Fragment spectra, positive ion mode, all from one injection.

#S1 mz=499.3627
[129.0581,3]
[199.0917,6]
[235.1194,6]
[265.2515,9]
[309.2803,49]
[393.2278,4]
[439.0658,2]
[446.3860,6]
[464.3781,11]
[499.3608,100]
No annotation. It comes off at 3.3 min.

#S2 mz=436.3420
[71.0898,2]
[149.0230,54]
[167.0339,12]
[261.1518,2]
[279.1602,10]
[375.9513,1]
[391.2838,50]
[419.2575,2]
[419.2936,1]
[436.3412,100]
C26H46NO4+; most likely C26H42O4 as [M+NH4]+. No structure assigned. Likely class: Benzene and substituted derivatives. It comes off at 3.6 min.
Peaks:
149.0230 C8H5O3+
167.0339 C8H7O4+
279.1602 C16H23O4+
391.2838 C24H39O4+ (loss of C2H7N)
436.3412 precursor

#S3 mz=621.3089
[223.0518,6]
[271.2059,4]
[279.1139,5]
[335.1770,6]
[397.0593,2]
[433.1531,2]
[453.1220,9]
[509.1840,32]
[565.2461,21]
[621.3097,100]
C33H51O7P2+; most likely C33H50O7P2 as [M+H]+. No structure assigned. Likely class: Benzene and substituted derivatives. It comes off at 4.7 min.
Ranked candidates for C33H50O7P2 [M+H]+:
30% CC(C)(C)c1ccc(OP2OCC3(CO2)COP(=O)(Oc2ccc(C(C)(C)C)cc2C(C)(C)C)OC3)c(C(C)(C)C)c1
4% CC(C)(C)c1ccc(OP2(=O)OCC3(CO2)COP(=O)(c2ccc(C(C)(C)C)cc2C(C)(C)C)OC3)c(C(C)(C)C)c1 (in silico)
66% not listed
Peaks:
223.0518 C11H12O3P+
271.2059 C19H27O+
397.0593 C17H19O7P2+
433.1531 C19H31O7P2+
453.1220 C21H27O7P2+
509.1840 C25H35O7P2+
565.2461 C29H43O7P2+ (loss of C4H8)
621.3097 precursor

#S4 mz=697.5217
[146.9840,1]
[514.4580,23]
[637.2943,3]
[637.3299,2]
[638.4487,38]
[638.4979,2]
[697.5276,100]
[M+Na]+ of SM 32:1;O2, C37H75N2O6P. It comes off at 5.1 min.
Peaks:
638.4487 C34H66NNaO6P+ (loss of C3H9N)
697.5276 precursor

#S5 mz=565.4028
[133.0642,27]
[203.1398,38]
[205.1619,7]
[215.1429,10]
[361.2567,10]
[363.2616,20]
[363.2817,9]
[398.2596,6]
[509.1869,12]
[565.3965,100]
No confident match or formula. It comes off at 5.1 min.

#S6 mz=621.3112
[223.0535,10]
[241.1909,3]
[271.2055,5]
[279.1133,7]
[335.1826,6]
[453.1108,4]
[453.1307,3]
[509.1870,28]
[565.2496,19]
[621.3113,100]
C33H51O7P2+; most likely C33H50O7P2 as [M+H]+. No structure assigned. It comes off at 5.1 min.
Ranked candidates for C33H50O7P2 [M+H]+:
30% CC(C)(C)c1ccc(OP2OCC3(CO2)COP(=O)(Oc2ccc(C(C)(C)C)cc2C(C)(C)C)OC3)c(C(C)(C)C)c1
4% CC(C)(C)c1ccc(OP2(=O)OCC3(CO2)COP(=O)(c2ccc(C(C)(C)C)cc2C(C)(C)C)OC3)c(C(C)(C)C)c1 (in silico)
66% not listed
Peaks:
271.2055 C19H27O+
509.1870 C25H35O7P2+
565.2496 C29H43O7P2+ (loss of C4H8)
621.3113 precursor

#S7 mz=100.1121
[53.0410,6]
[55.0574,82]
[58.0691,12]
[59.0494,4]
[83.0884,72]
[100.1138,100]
Unassigned. It comes off at 5.1 min.

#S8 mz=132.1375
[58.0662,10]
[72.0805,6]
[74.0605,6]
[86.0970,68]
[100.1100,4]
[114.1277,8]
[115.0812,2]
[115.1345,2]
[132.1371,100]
C7H18NO+; most likely C7H17NO as [M+H]+. No structure assigned. It comes off at 5.2 min.
Ranked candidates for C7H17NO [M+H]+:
13% N-methyl-N-propylpropan-1-amine oxide, CCC[N+](C)([O-])CCC (in silico)
87% not listed
Peaks:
58.0662 C3H8N+ (loss of C4H10O)
72.0805 C4H10N+ (loss of C3H8O)
74.0605 C3H8NO+ (loss of C4H10)
86.0970 C5H12N+ (loss of C2H6O)
114.1277 C7H16N+ (loss of H2O)
132.1371 precursor

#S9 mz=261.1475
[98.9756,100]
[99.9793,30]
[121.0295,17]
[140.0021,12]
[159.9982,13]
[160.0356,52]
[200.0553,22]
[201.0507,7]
Not annotated. It comes off at 5.3 min.

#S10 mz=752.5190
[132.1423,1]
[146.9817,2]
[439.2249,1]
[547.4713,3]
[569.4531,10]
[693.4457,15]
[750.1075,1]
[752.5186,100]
C40H76NNaO8P+; most likely C40H76NO8P as [M+Na]+. No structure assigned. It comes off at 5.4 min.
Peaks:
146.9817 C2H5NaO4P+
439.2249 C21H37NaO6P+
693.4457 C37H67NaO8P+ (loss of C3H9N)
752.5186 precursor

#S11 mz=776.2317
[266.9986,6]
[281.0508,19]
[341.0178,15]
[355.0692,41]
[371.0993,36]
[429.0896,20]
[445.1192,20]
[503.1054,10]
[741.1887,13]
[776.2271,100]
No confident match or formula. It comes off at 5.4 min.

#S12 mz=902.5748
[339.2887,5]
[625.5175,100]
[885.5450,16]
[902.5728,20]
C47H85NO13P+; most likely C47H81O13P as [M+NH4]+. No structure assigned. It comes off at 5.4 min.
Peaks:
339.2887 C21H39O3+
885.5450 C47H82O13P+ (loss of NH3)
902.5728 precursor

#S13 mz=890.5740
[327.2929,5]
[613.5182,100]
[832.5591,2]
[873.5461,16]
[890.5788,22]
Level 3: PI 37:4 | C46H81O13P | [M+NH4]+. It comes off at 5.7 min.
Peaks:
613.5182 C40H69O4+
873.5461 C46H82O13P+ (loss of NH3)
890.5788 precursor

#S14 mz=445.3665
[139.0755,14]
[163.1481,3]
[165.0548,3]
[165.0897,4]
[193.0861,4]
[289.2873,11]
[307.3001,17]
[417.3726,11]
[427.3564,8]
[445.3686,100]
Composition C29H49O3+; not identified further. It comes off at 5.8 min.
Peaks:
139.0755 C8H11O2+
163.1481 C12H19+
165.0548 C9H9O3+
165.0897 C10H13O2+
193.0861 C11H13O3+
289.2873 C21H37+
307.3001 C21H39O+
417.3726 C28H49O2+ (loss of CO)
427.3564 C29H47O2+ (loss of H2O)
445.3686 precursor

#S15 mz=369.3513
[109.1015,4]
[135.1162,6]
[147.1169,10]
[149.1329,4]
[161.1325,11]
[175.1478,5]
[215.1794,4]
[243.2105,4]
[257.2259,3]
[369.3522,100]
Composition C27H45+; not identified further. It comes off at 5.9 min.
Peaks:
109.1015 C8H13+
135.1162 C10H15+
147.1169 C11H15+
149.1329 C11H17+
161.1325 C12H17+
175.1478 C13H19+
215.1794 C16H23+
243.2105 C18H27+
257.2259 C19H29+
369.3522 precursor

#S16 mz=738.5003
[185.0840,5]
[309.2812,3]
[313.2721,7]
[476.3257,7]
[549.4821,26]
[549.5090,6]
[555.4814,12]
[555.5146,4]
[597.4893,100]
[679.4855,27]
Lipid: PE 36:5 (C41H72NO8P, [M+H]+). It comes off at 5.9 min.
Peaks:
313.2721 C19H37O3+
555.5146 C38H67O2+
597.4893 C39H65O4+

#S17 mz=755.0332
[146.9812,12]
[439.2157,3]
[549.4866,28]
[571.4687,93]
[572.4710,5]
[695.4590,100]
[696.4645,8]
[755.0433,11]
No annotation. It comes off at 6.0 min.

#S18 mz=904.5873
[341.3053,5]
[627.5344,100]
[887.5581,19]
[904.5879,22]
C47H87NO13P+; most likely C47H83O13P as [M+NH4]+. No structure assigned. It comes off at 6.0 min.
Peaks:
341.3053 C21H41O3+
627.5344 C41H71O4+
887.5581 C47H84O13P+ (loss of NH3)
904.5879 precursor

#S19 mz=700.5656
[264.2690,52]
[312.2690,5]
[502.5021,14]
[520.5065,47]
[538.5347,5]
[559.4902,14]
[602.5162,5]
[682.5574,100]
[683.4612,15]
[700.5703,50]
HexCer 18:1;O2/16:0, C40H77NO8, [M+H]+; hexosylceramide by its class-specific fragments. It comes off at 6.1 min.
Peaks:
264.2690 C18H34N+
312.2690 C22H34N+
520.5065 C34H66NO2+
538.5347 C38H68N+
559.4902 C33H67O6+
602.5162 C38H68NO4+ (loss of C2H10O4)
682.5574 C40H76NO7+ (loss of H2O)
700.5703 precursor

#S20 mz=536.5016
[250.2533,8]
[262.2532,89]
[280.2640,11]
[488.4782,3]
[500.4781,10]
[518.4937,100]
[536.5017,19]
C34H66NO3+; most likely C34H65NO3 as [M+H]+. No structure assigned. Likely class: Sphingolipids. It comes off at 6.3 min.
Peaks:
250.2533 C17H32N+
262.2532 C18H32N+
280.2640 C18H34NO+
500.4781 C34H62NO+ (loss of 2 H2O)
518.4937 C34H64NO2+ (loss of H2O)
536.5017 precursor

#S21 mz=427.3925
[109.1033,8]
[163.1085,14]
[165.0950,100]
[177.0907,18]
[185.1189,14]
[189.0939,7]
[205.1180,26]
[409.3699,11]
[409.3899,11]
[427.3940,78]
Unassigned. It comes off at 6.4 min.

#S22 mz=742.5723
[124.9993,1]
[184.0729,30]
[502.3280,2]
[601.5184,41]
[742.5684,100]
ether phosphatidylcholine; PC O-34:3; C42H80NO7P; [M+H]+. Only the total of carbons and double bonds is known. It comes off at 6.4 min.
Peaks:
184.0729 C5H15NO4P+
601.5184 C39H69O4+
742.5684 precursor

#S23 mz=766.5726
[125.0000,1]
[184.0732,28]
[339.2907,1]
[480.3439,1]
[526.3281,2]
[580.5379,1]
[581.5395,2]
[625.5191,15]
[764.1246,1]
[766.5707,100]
[M+H]+ of PC O-36:5, C44H80NO7P (rule-based lipid annotation). It comes off at 6.4 min.
Peaks:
184.0732 C5H15NO4P+
339.2907 C21H39O3+
526.3281 C28H49NO6P+
766.5707 precursor

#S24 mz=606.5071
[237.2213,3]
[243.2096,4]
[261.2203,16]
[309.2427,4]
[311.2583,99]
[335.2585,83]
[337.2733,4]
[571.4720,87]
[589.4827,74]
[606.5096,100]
DG 16:1_18:3, C37H64O5, [M+NH4]+; diacylglycerol by its class-specific fragments. It comes off at 6.6 min.
Peaks:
243.2096 C18H27+
261.2203 C18H29O+
311.2583 C19H35O3+
335.2585 C21H35O3+
337.2733 C21H37O3+
571.4720 C37H63O4+ (loss of H2O + NH3)
589.4827 C37H65O5+ (loss of NH3)
606.5096 precursor

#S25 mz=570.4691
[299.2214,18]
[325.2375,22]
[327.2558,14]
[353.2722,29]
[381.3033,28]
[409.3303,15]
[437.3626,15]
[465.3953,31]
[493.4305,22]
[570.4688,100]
[M+NH4]+ of TG 30:1, C33H60O6 (rule-based lipid annotation). It comes off at 6.7 min.
Peaks:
299.2214 C17H31O4+
325.2375 C19H33O4+
409.3303 C25H45O4+
437.3626 C27H49O4+
465.3953 C29H53O4+
570.4688 precursor

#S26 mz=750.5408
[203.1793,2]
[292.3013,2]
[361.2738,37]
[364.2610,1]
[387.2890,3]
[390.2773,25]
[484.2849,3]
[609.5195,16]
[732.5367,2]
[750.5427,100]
C43H77NO7P+; most likely C43H76NO7P as [M+H]+. No structure assigned. It comes off at 6.7 min.
Peaks:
203.1793 C15H23+
292.3013 C20H38N+
361.2738 C23H37O3+
387.2890 C25H39O3+
484.2849 C25H43NO6P+
732.5367 C43H75NO6P+ (loss of H2O)
750.5427 precursor

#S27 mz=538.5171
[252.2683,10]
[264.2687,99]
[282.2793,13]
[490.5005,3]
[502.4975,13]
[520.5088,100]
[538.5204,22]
Head-group and chain ions give ceramide: Cer 18:1;O2/16:0, C34H67NO3, [M+H]+. It comes off at 6.7 min.
Peaks:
252.2683 C17H34N+
264.2687 C18H34N+
282.2793 C18H36NO+
502.4975 C34H64NO+ (loss of 2 H2O)
520.5088 C34H66NO2+ (loss of H2O)
538.5204 precursor

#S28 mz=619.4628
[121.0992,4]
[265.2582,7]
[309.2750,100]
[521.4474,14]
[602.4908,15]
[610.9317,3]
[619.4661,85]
Not annotated. It comes off at 6.7 min.

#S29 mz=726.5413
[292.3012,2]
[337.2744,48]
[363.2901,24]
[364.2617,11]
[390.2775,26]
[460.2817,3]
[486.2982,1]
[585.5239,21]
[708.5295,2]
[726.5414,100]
[M+H]+ of PE O-36:4, C41H76NO7P. It comes off at 6.8 min.
Peaks:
337.2744 C21H37O3+
363.2901 C23H39O3+
460.2817 C23H43NO6P+
585.5239 C39H69O3+
708.5295 C41H75NO6P+ (loss of H2O)
726.5414 precursor

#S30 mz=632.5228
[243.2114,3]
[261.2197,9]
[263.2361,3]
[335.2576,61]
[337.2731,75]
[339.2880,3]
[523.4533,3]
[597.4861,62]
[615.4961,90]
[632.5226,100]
Fragments are those of a diacylglycerol. Mass fits DG 18:2_18:3, C39H66O5, as [M+NH4]+. It comes off at 6.8 min.
Peaks:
261.2197 C18H29O+
335.2576 C21H35O3+
337.2731 C21H37O3+
597.4861 C39H65O4+ (loss of H2O + NH3)
615.4961 C39H67O5+ (loss of NH3)
632.5226 precursor

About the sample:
Source: Homo sapiens
Run details: method: positive ion mode; treatment: vehicle control (untreated); material: white adipose tissue
Study: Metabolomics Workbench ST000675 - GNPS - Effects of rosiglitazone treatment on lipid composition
